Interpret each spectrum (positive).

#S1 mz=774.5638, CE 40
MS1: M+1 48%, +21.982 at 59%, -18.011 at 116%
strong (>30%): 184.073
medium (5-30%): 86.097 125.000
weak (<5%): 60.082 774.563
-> Composition C42H81NO9P+; not identified further. Retention 9.4 min.
Fragment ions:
  m/z 774.563 C42H81NO9P+ precursor
  m/z 184.073 C5H15NO4P+
  m/z 125.000 C2H6O4P+
  m/z 86.097 C5H12N+

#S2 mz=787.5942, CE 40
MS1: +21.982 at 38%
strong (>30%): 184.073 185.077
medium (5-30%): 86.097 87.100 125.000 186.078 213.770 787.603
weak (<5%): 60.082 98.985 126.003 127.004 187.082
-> No confident match or formula. Retention 9.3 min.

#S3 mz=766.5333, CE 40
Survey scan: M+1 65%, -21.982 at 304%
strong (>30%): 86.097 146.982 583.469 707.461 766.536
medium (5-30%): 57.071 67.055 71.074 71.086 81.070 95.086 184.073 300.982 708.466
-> Ion C41H78NNaO8P+, likely [M+Na]+ of C41H78NO8P; structure open. Likely class: Glycerophospholipids. Retention 9.5 min.
Fragment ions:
  m/z 766.536 C41H78NNaO8P+ precursor
  m/z 707.461 C38H69NaO8P+ (C3H9N lost)
  m/z 146.982 C2H5NaO4P+
  m/z 95.086 C7H11+
  m/z 86.097 C5H12N+
  m/z 81.070 C6H9+
  m/z 71.086 C5H11+
  m/z 67.055 C5H7+
  m/z 57.071 C4H9+

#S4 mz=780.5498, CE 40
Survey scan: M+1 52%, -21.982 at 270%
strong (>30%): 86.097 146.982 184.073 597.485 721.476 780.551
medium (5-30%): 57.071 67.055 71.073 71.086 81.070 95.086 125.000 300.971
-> Ion C42H80NNaO8P+, likely [M+Na]+ of C42H80NO8P; structure open. Likely class: Glycerophospholipids. Retention 9.4 min.
Fragment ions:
  m/z 780.551 C42H80NNaO8P+ precursor
  m/z 721.476 C39H71NaO8P+ (C3H9N lost)
  m/z 146.982 C2H5NaO4P+
  m/z 95.086 C7H11+
  m/z 86.097 C5H12N+
  m/z 81.070 C6H9+
  m/z 71.086 C5H11+
  m/z 67.055 C5H7+
  m/z 57.071 C4H9+

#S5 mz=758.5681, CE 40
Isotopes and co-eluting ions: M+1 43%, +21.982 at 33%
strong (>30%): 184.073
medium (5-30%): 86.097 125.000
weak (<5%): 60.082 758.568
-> PC 34:2, C42H80NO8P, [M+H]+; phosphatidylcholine by its class-specific fragments. Retention 9.4 min.
Fragment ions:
  m/z 758.568 C42H81NO8P+ precursor
  m/z 184.073 C5H15NO4P+
  m/z 125.000 C2H6O4P+
  m/z 86.097 C5H12N+

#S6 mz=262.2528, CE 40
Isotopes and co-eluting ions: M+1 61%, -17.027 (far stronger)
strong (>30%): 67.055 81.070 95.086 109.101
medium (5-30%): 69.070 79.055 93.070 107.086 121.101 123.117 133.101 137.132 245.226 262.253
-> Unknown. Retention 9.4 min.

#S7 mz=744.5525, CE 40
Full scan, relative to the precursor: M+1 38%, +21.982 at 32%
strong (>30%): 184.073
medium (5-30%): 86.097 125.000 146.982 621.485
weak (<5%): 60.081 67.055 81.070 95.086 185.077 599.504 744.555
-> Ion C41H79NO8P+, likely [M+H]+ of C41H78NO8P; structure open. Retention 9.4 min.
Fragment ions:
  m/z 744.555 C41H79NO8P+ precursor
  m/z 621.485 C34H70O7P+ (C7H9NO lost)
  m/z 184.073 C5H15NO4P+
  m/z 125.000 C2H6O4P+
  m/z 86.097 C5H12N+

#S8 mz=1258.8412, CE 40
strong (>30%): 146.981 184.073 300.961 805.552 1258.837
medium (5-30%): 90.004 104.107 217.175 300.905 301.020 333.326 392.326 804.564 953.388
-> No annotation. Retention 9.3 min.

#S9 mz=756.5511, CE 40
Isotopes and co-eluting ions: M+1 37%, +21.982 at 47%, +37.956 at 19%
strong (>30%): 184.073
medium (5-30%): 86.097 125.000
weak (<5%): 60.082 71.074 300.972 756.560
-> [M+H]+ of PC 34:3, C42H78NO8P (rule-based lipid annotation). Only the total of carbons and double bonds is known. Retention 9.4 min.
Fragment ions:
  m/z 756.560 C42H79NO8P+ precursor
  m/z 184.073 C5H15NO4P+
  m/z 125.000 C2H6O4P+
  m/z 86.097 C5H12N+

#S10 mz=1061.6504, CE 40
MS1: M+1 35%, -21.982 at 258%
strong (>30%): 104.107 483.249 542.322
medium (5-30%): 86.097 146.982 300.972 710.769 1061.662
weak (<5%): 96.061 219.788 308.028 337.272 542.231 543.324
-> Composition C52H100N2NaO14P2+; not identified further. Retention 9.3 min.
Fragment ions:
  m/z 1061.662 C52H100N2NaO14P2+ precursor
  m/z 146.982 C2H5NaO4P+
  m/z 104.107 C5H14NO+
  m/z 86.097 C5H12N+

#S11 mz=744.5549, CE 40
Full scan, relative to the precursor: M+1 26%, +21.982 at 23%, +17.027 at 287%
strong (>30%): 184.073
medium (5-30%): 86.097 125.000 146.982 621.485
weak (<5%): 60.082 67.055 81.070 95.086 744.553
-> Ion C41H79NO8P+, likely [M+H]+ of C41H78NO8P; structure open. Retention 9.4 min.
Fragment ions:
  m/z 744.553 C41H79NO8P+ precursor
  m/z 621.485 C34H70O7P+ (C7H9NO lost)
  m/z 184.073 C5H15NO4P+
  m/z 125.000 C2H6O4P+
  m/z 86.097 C5H12N+

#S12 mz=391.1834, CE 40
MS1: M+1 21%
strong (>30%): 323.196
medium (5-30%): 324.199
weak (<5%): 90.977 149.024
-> No confident match or formula. Retention 9.5 min.

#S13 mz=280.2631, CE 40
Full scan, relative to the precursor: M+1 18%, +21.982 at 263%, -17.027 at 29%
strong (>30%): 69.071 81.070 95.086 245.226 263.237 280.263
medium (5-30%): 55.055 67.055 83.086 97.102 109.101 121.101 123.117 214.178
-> Composition C18H34NO+; not identified further. Retention 9.5 min.
Fragment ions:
  m/z 280.263 C18H34NO+ precursor
  m/z 263.237 C18H31O+ (NH3 lost)
  m/z 245.226 C18H29+ (H2O + NH3 lost)
  m/z 123.117 C9H15+ (C9H19NO lost)
  m/z 121.101 C9H13+ (C9H21NO lost)
  m/z 109.101 C8H13+ (C10H21NO lost)
  m/z 97.102 C7H13+ (C11H21NO lost)
  m/z 95.086 C7H11+ (C11H23NO lost)
  m/z 83.086 C6H11+ (C12H23NO lost)
  m/z 81.070 C6H9+ (C12H25NO lost)
  m/z 69.071 C5H9+
  m/z 67.055 C5H7+
  m/z 55.055 C4H7+

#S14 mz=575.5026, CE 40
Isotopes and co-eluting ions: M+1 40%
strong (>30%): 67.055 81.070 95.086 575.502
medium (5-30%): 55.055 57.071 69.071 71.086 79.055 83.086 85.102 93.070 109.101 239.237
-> Ion C37H67O4+, likely [M+H-H2O]+ of C37H68O5; structure open. Retention 9.3 min.
Fragment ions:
  m/z 575.502 C37H67O4+ precursor
  m/z 239.237 C16H31O+
  m/z 109.101 C8H13+
  m/z 95.086 C7H11+
  m/z 93.070 C7H9+
  m/z 85.102 C6H13+
  m/z 83.086 C6H11+
  m/z 81.070 C6H9+
  m/z 79.055 C6H7+
  m/z 71.086 C5H11+
  m/z 69.071 C5H9+
  m/z 67.055 C5H7+
  m/z 57.071 C4H9+
  m/z 55.055 C4H7+

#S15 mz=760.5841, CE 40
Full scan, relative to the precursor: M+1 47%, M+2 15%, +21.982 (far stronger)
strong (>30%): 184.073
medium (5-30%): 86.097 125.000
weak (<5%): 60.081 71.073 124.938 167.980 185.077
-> Lipid: PC 34:1 (C42H82NO8P, [M+H]+). Sum composition; the individual chains are not resolved. Retention 9.4 min.
Fragment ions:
  m/z 184.073 C5H15NO4P+
  m/z 125.000 C2H6O4P+
  m/z 86.097 C5H12N+

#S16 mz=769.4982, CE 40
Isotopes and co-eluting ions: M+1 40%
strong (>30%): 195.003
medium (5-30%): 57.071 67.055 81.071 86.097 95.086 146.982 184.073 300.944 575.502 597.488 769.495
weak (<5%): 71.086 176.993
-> Ion C40H75NaO10P+, likely [M+Na]+ of C40H75O10P; structure open. Retention 9.4 min.
Fragment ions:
  m/z 769.495 C40H75NaO10P+ precursor
  m/z 195.003 C3H9NaO6P+
  m/z 176.993 C3H7NaO5P+
  m/z 146.982 C2H5NaO4P+
  m/z 95.086 C7H11+
  m/z 81.071 C6H9+
  m/z 71.086 C5H11+
  m/z 67.055 C5H7+
  m/z 57.071 C4H9+

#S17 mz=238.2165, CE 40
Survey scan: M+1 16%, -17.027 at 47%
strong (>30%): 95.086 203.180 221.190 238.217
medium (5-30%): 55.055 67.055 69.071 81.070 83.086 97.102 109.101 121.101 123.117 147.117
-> Composition C15H28NO+; not identified further. Retention 9.4 min.
Fragment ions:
  m/z 238.217 C15H28NO+ precursor
  m/z 221.190 C15H25O+ (NH3 lost)
  m/z 203.180 C15H23+ (H2O + NH3 lost)
  m/z 123.117 C9H15+ (C6H13NO lost)
  m/z 121.101 C9H13+ (C6H15NO lost)
  m/z 109.101 C8H13+ (C7H15NO lost)
  m/z 97.102 C7H13+ (C8H15NO lost)
  m/z 95.086 C7H11+ (C8H17NO lost)
  m/z 83.086 C6H11+ (C9H17NO lost)
  m/z 81.070 C6H9+ (C9H19NO lost)
  m/z 69.071 C5H9+ (C10H19NO lost)
  m/z 67.055 C5H7+ (C10H21NO lost)
  m/z 55.055 C4H7+ (C11H21NO lost)

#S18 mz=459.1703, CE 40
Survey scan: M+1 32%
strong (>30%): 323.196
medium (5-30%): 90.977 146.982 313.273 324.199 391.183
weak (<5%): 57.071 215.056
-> No confident match or formula. Retention 9.5 min.

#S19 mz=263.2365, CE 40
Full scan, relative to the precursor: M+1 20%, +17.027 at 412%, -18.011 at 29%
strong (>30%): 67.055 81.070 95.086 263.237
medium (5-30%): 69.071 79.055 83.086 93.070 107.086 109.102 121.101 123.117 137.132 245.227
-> Composition C18H31O+; not identified further. Retention 9.3 min.
Fragment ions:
  m/z 263.237 C18H31O+ precursor
  m/z 245.227 C18H29+ (H2O lost)
  m/z 137.132 C10H17+ (C8H14O lost)
  m/z 123.117 C9H15+ (C9H16O lost)
  m/z 121.101 C9H13+ (C9H18O lost)
  m/z 109.102 C8H13+ (C10H18O lost)
  m/z 107.086 C8H11+ (C10H20O lost)
  m/z 95.086 C7H11+ (C11H20O lost)
  m/z 93.070 C7H9+ (C11H22O lost)
  m/z 83.086 C6H11+ (C12H20O lost)
  m/z 81.070 C6H9+ (C12H22O lost)
  m/z 79.055 C6H7+ (C12H24O lost)
  m/z 69.071 C5H9+ (C13H22O lost)
  m/z 67.055 C5H7+ (C13H24O lost)

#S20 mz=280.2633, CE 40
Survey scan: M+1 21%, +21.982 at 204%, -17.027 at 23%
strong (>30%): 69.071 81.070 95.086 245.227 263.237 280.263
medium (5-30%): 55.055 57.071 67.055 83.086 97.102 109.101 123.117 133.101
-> Composition C18H34NO+; not identified further. Retention 9.3 min.
Fragment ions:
  m/z 280.263 C18H34NO+ precursor
  m/z 263.237 C18H31O+ (NH3 lost)
  m/z 245.227 C18H29+ (H2O + NH3 lost)
  m/z 133.101 C10H13+ (C8H21NO lost)
  m/z 123.117 C9H15+ (C9H19NO lost)
  m/z 109.101 C8H13+ (C10H21NO lost)
  m/z 97.102 C7H13+ (C11H21NO lost)
  m/z 95.086 C7H11+ (C11H23NO lost)
  m/z 83.086 C6H11+ (C12H23NO lost)
  m/z 81.070 C6H9+ (C12H25NO lost)
  m/z 69.071 C5H9+
  m/z 67.055 C5H7+
  m/z 57.071 C4H9+
  m/z 55.055 C4H7+

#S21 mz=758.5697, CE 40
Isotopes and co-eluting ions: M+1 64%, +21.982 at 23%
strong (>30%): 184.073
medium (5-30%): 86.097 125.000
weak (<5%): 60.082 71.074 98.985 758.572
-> phosphatidylcholine; PC 34:2; C42H80NO8P; [M+H]+. Sum composition; the individual chains are not resolved. Retention 9.4 min.
Fragment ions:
  m/z 758.572 C42H81NO8P+ precursor
  m/z 184.073 C5H15NO4P+
  m/z 125.000 C2H6O4P+
  m/z 86.097 C5H12N+

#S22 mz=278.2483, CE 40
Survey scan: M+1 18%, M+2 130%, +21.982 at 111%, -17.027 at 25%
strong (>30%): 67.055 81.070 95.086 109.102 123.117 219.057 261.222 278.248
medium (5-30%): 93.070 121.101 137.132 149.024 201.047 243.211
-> Composition C18H32NO+; not identified further. Retention 9.5 min.
Fragment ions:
  m/z 278.248 C18H32NO+ precursor
  m/z 261.222 C18H29O+ (NH3 lost)
  m/z 243.211 C18H27+ (H2O + NH3 lost)
  m/z 137.132 C10H17+ (C8H15NO lost)
  m/z 123.117 C9H15+ (C9H17NO lost)
  m/z 121.101 C9H13+ (C9H19NO lost)
  m/z 109.102 C8H13+ (C10H19NO lost)
  m/z 95.086 C7H11+ (C11H21NO lost)
  m/z 93.070 C7H9+ (C11H23NO lost)
  m/z 81.070 C6H9+ (C12H23NO lost)
  m/z 67.055 C5H7+

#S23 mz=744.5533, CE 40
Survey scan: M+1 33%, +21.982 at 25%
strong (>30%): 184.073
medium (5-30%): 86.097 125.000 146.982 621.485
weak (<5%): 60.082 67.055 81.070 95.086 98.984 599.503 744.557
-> Ion C41H79NO8P+, likely [M+H]+ of C41H78NO8P; structure open. Likely class: Glycerophospholipids. Retention 9.3 min.
Fragment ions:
  m/z 744.557 C41H79NO8P+ precursor
  m/z 621.485 C34H70O7P+ (C7H9NO lost)
  m/z 184.073 C5H15NO4P+
  m/z 125.000 C2H6O4P+
  m/z 86.097 C5H12N+

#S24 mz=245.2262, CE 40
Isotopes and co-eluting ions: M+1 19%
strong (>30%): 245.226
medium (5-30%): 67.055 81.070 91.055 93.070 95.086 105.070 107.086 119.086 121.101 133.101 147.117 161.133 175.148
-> Composition C18H29+; not identified further. Retention 9.3 min.
Fragment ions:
  m/z 245.226 C18H29+ precursor
  m/z 175.148 C13H19+ (C5H10 lost)
  m/z 161.133 C12H17+ (C6H12 lost)
  m/z 147.117 C11H15+ (C7H14 lost)
  m/z 133.101 C10H13+ (C8H16 lost)
  m/z 121.101 C9H13+ (C9H16 lost)
  m/z 119.086 C9H11+ (C9H18 lost)
  m/z 107.086 C8H11+ (C10H18 lost)
  m/z 105.070 C8H9+ (C10H20 lost)
  m/z 95.086 C7H11+ (C11H18 lost)
  m/z 93.070 C7H9+ (C11H20 lost)
  m/z 91.055 C7H7+ (C11H22 lost)
  m/z 81.070 C6H9+ (C12H20 lost)
  m/z 67.055 C5H7+ (C13H22 lost)

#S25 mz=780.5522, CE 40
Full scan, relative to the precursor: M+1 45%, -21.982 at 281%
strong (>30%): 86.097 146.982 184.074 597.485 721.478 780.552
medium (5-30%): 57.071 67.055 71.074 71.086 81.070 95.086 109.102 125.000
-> Lipid PC 34:2 (C42H80NO8P, [M+Na]+); chains and positions are not fixed. Another ion of the same compound would help confirm this. Retention 9.4 min.
Fragment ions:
  m/z 780.552 C42H80NNaO8P+ precursor
  m/z 721.478 C39H71NaO8P+ (C3H9N lost)
  m/z 146.982 C2H5NaO4P+
  m/z 109.102 C8H13+
  m/z 95.086 C7H11+
  m/z 86.097 C5H12N+
  m/z 81.070 C6H9+
  m/z 71.086 C5H11+
  m/z 67.055 C5H7+
  m/z 57.071 C4H9+

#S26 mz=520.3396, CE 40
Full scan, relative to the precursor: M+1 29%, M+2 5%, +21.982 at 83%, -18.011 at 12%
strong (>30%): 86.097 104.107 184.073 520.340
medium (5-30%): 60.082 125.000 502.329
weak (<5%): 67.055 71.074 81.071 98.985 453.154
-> Lipid: LPC 18:2 (C26H50NO7P, [M+H]+). Retention 9.5 min.
Fragment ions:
  m/z 520.340 C26H51NO7P+ precursor
  m/z 502.329 C26H49NO6P+ (H2O lost)
  m/z 184.073 C5H15NO4P+
  m/z 125.000 C2H6O4P+
  m/z 104.107 C5H14NO+
  m/z 86.097 C5H12N+
  m/z 60.082 C3H10N+

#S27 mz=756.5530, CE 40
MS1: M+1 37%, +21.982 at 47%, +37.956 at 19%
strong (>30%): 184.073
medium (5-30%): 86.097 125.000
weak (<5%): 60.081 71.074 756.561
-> Fragments are those of a phosphatidylcholine. Mass fits PC 34:3, C42H78NO8P, as [M+H]+. Sum composition; the individual chains are not resolved. Retention 9.4 min.
Fragment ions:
  m/z 756.561 C42H79NO8P+ precursor
  m/z 184.073 C5H15NO4P+
  m/z 125.000 C2H6O4P+
  m/z 86.097 C5H12N+
  m/z 60.081 C3H10N+

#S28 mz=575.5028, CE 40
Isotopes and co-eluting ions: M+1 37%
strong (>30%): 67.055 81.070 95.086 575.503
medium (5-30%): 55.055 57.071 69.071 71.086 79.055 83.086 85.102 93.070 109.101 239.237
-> Ion C37H67O4+, likely [M+H-H2O]+ of C37H68O5; structure open. Likely class: Glycerolipids. Retention 9.5 min.
Fragment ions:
  m/z 575.503 C37H67O4+ precursor
  m/z 239.237 C16H31O+
  m/z 109.101 C8H13+
  m/z 95.086 C7H11+
  m/z 93.070 C7H9+
  m/z 85.102 C6H13+
  m/z 83.086 C6H11+
  m/z 81.070 C6H9+
  m/z 79.055 C6H7+
  m/z 71.086 C5H11+
  m/z 69.071 C5H9+
  m/z 67.055 C5H7+
  m/z 57.071 C4H9+
  m/z 55.055 C4H7+

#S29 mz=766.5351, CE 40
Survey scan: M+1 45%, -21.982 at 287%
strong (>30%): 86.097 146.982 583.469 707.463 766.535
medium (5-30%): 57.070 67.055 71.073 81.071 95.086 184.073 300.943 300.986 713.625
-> Ion C41H78NNaO8P+, likely [M+Na]+ of C41H78NO8P; structure open. Retention 9.4 min.
Fragment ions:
  m/z 766.535 C41H78NNaO8P+ precursor
  m/z 707.463 C38H69NaO8P+ (C3H9N lost)
  m/z 146.982 C2H5NaO4P+
  m/z 95.086 C7H11+
  m/z 86.097 C5H12N+
  m/z 81.071 C6H9+
  m/z 67.055 C5H7+
  m/z 57.070 C4H9+

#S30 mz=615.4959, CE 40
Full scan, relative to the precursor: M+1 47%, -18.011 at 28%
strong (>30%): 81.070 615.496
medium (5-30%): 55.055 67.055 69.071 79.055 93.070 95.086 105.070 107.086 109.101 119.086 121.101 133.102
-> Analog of DG 36:6; mass difference +2.0157, +H2. That gives C39H66O5 ([M+H]+). Reads as two more hydrogens (a reduced form). The formula is firmer than the structure. Retention 9.3 min.
Fragment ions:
  m/z 615.496 C39H67O5+ precursor
  m/z 133.102 C10H13+
  m/z 121.101 C9H13+
  m/z 119.086 C9H11+
  m/z 109.101 C8H13+
  m/z 107.086 C8H11+
  m/z 105.070 C8H9+
  m/z 95.086 C7H11+
  m/z 93.070 C7H9+
  m/z 81.070 C6H9+
  m/z 79.055 C6H7+
  m/z 69.071 C5H9+
  m/z 67.055 C5H7+
  m/z 55.055 C4H7+

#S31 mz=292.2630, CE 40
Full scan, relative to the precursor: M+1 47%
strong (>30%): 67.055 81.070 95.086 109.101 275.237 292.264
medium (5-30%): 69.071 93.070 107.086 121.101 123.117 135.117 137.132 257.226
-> Composition C19H34NO+; not identified further. Retention 9.4 min.
Fragment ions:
  m/z 292.264 C19H34NO+ precursor
  m/z 275.237 C19H31O+ (NH3 lost)
  m/z 257.226 C19H29+ (H2O + NH3 lost)
  m/z 137.132 C10H17+ (C9H17NO lost)
  m/z 135.117 C10H15+ (C9H19NO lost)
  m/z 123.117 C9H15+ (C10H19NO lost)
  m/z 121.101 C9H13+ (C10H21NO lost)
  m/z 109.101 C8H13+ (C11H21NO lost)
  m/z 107.086 C8H11+ (C11H23NO lost)
  m/z 95.086 C7H11+ (C12H23NO lost)
  m/z 93.070 C7H9+ (C12H25NO lost)
  m/z 81.070 C6H9+
  m/z 69.071 C5H9+
  m/z 67.055 C5H7+

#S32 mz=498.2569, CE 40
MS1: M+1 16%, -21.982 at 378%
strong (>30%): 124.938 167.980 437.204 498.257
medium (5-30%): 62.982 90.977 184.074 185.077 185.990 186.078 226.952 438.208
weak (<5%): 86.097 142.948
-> Unassigned. Retention 9.3 min.

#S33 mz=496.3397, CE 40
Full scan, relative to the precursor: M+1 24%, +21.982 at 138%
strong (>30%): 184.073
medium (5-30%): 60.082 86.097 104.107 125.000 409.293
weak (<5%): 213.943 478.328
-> lysophosphatidylcholine; LPC 16:0; C24H50NO7P; [M+H]+. Retention 9.5 min.
Fragment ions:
  m/z 184.073 C5H15NO4P+
  m/z 125.000 C2H6O4P+
  m/z 104.107 C5H14NO+
  m/z 86.097 C5H12N+
  m/z 60.082 C3H10N+

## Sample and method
Organism: Triticum aestivum
Acquired on: Thermo Q Exactive HF-X Orbitrap
Method: positive polarity, C18
Extract: 80% methanol
Material: grain
Strain: Zhengmai 7698
Sample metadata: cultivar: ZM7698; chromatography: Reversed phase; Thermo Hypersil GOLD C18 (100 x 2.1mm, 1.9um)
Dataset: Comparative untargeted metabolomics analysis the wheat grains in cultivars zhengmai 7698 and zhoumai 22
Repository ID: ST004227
